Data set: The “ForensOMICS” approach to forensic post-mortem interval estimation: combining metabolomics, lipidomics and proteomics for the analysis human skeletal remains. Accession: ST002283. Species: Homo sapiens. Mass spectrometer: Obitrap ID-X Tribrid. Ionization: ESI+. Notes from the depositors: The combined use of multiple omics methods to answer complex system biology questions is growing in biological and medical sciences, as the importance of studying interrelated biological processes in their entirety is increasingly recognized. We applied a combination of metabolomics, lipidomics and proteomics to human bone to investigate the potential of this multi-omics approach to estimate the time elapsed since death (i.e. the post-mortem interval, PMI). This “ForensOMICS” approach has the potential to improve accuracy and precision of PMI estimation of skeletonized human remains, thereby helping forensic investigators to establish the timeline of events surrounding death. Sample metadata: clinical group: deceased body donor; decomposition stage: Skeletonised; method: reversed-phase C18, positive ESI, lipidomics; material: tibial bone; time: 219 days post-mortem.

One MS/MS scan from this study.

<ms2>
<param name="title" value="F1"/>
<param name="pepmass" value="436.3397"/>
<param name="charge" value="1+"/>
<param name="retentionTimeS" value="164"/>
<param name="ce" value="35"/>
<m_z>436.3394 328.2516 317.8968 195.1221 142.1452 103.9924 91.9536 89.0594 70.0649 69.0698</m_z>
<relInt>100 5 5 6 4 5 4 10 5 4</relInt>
<label>"precursor" "" "" "" "" "" "" "" "C4H8N+" "C5H9+"</label>
</ms2>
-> Likely formula C24H47NO4 ([M+Na]+, ion C24H47NNaO4+). Class: Carboxylic acids and derivatives. Another ion of the same compound would help confirm this.
